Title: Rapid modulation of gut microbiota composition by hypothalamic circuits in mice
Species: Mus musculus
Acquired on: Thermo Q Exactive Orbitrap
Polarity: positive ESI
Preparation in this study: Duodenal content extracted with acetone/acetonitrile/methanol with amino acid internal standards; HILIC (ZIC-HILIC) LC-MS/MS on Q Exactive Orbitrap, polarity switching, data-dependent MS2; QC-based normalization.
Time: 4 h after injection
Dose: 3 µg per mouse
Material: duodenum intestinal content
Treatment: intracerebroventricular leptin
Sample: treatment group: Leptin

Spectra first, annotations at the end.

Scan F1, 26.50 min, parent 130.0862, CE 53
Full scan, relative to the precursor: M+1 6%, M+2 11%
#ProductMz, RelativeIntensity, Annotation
130.0872, 9, C6H12NO2+ (precursor)
101.0567, 5, 
88.0394, 100, C3H6NO2+ (loss of C3H6)
85.0398, 5, 
84.0809, 47, C5H10N+ (loss of CH2O2)
84.0451, 5, C4H6NO+ (loss of C2H6O)
74.0966, 9, C4H12N+ (loss of C2O2)
71.0129, 81, C3H3O2+ (loss of C3H9N)
70.0290, 6, C3H4NO+ (loss of C3H8O)
57.9063, 3, 
57.0704, 13, C4H9+ (loss of C2H3NO2)
Scan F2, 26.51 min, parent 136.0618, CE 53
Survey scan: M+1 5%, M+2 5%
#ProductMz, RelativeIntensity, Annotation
136.0619, 100, C5H6N5+ (precursor)
119.0354, 20, C5H3N4+ (loss of NH3)
94.0401, 5, C4H4N3+ (loss of CH2N2)
91.0545, 7, 
50.9518, 3, 
Scan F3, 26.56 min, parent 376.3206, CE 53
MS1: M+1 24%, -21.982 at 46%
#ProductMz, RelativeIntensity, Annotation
376.3230, 91, C24H42NO2+ (precursor)
284.1200, 9, 
110.1438, 10, 
95.0490, 13, C6H7O+
93.0701, 9, C7H9+
92.0037, 8, 
91.0541, 19, C7H7+
90.0916, 12, C4H12NO+
81.0701, 8, C6H9+
79.0544, 21, C6H7+
72.0809, 100, C4H10N+
67.0545, 14, C5H7+
66.8918, 7, 
55.0546, 12, C4H7+
Scan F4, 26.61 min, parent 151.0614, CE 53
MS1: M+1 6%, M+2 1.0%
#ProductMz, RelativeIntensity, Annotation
151.0616, 100, C6H7N4O+ (precursor)
133.0509, 6, C6H5N4+ (loss of H2O)
128.0459, 1, 
126.0663, 1, 
124.0504, 3, C5H6N3O+ (loss of HCN)
112.0509, 1, C4H6N3O+ (loss of C2HN)
110.0351, 10, C4H4N3O+ (loss of C2H3N)
108.0556, 2, C5H6N3+ (loss of HNCO)
106.0401, 4, C5H4N3+ (loss of CH3NO)
96.0557, 2, C4H6N3+ (loss of C2HNO)
94.0401, 4, C4H4N3+ (loss of C2H3NO)
87.0043, 1, 
82.0401, 5, C3H4N3+ (loss of C3H3NO)
81.0447, 2, C4H5N2+ (loss of C2H2N2O)
79.0293, 2, C4H3N2+ (loss of C2H4N2O)
69.0448, 3, C3H5N2+ (loss of C3H2N2O)
67.0292, 2, C3H3N2+ (loss of C3H4N2O)
57.9168, 1, 
55.0296, 4, C2H3N2+ (loss of C4H4N2O)
Scan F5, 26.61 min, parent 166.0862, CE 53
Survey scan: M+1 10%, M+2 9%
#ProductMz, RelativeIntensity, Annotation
166.0859, 3, C9H12NO2+ (precursor)
148.0758, 3, 
121.0653, 4, 
120.0809, 100, C8H10N+ phenylalanine immonium
107.0495, 4, C7H7O+ (loss of C2H5NO)
105.0454, 3, 
103.0544, 36, C8H7+ (loss of CH5NO2)
95.0496, 10, C6H7O+ (loss of C3H5NO)
93.0704, 3, C7H9+ (*Cc1ccccc1)
92.0034, 3, 
91.0547, 9, C7H7+ benzyl/tropylium
80.0392, 2, 
79.0546, 4, C6H7+ (*c1ccccc1)
55.9585, 2, 
Scan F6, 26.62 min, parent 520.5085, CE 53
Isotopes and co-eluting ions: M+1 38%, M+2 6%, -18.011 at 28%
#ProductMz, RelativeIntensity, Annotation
520.5093, 100, C34H66NO2+ (precursor)
264.2681, 18, C18H34N+
116.8498, 5, 
115.9310, 6, 
95.0862, 7, C7H11+
95.0493, 6, C6H7O+
92.0034, 11, 
82.0652, 12, C5H8N+
81.0702, 10, C6H9+
79.0543, 23, C6H7+
70.0198, 5, 
69.0698, 10, C5H9+
67.0542, 17, C5H7+
57.0702, 6, C4H9+
57.0337, 5, C3H5O+
55.0546, 18, C4H7+
53.0026, 5, C3HO+
Scan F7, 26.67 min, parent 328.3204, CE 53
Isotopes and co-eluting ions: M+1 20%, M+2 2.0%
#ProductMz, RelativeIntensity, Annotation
328.3208, 100, C20H42NO2+ (precursor)
283.2629, 22, C18H35O2+ (loss of C2H7N)
245.1585, 4, 
92.0012, 4, 
90.0916, 16, C4H12NO+
85.1014, 5, C6H13+
81.0702, 3, 
72.0809, 90, C4H10N+
71.0857, 5, C5H11+
70.0652, 12, C4H8N+
57.0701, 11, C4H9+
57.0576, 3, 
56.0497, 5, C3H6N+
52.9681, 3, 
Scan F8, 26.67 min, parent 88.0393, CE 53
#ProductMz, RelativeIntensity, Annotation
88.0395, 18, C3H6NO2+ (precursor)
79.8791, 9, 
71.0129, 100, C3H3O2+ (loss of NH3)
70.0653, 61, 

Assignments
F1 (130.0862): Ion C6H12NO2+, likely [M+H]+ of C6H11NO2; structure open. (p = 0.95).
Ranked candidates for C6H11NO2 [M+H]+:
CC(C)NC(=O)C=CO (in silico) (0.09)
3-propoxyprop-2-enamide, CCCOC=CC(N)=O (0.03)
3-hydroxy-N-propylprop-2-enamide, CCCNC(=O)C=CO (0.03)
other (0.85)
F2 (136.0618): The ion is C5H6N5+. (p = 1.00)
F3 (376.3206): Best ion formula, uncertain: C24H42NO2+.
Ranked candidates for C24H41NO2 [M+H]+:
CCCCCC=CCC=CCC=CCC=CCCCC(=O)OCCN(C)C (0.13)
N-(4-hydroxybutyl)icosa-5,8,11,14-tetraenamide, CCCCCC=CCC=CCC=CCC=CCCCC(=O)NCCCCO (0.11)
CCCCCCC#CC1CCCC1CC=CCCCC(=O)OCCN(C)C (0.05)
other (0.71)
F4 (151.0614): The ion is C6H7N4O+. (p = 1.00)
F5 (166.0862): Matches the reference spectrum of Phenylalanine. Formula C9H11NO2, ion [M+H]+, structure NC(Cc1ccccc1)C(=O)O.
F6 (520.5085): Cer 18:1;O2/16:0, C34H67NO3, [M+H-H2O]+; ceramide by its class-specific fragments. Double-bond positions are not determined.
F7 (328.3204): Ion C20H42NO2+, likely [M+H]+ of C20H41NO2; structure open. (p = 0.97).
Ranked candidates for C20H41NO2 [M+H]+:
2-(dimethylamino)ethyl hexadecanoate, CCCCCCCCCCCCCCCC(=O)OCCN(C)C (0.16)
1-(dimethylamino)ethyl hexadecanoate, CCCCCCCCCCCCCCCC(=O)OC(C)N(C)C (0.09)
other (0.75)
F8 (88.0393): The ion is C3H6NO2+.
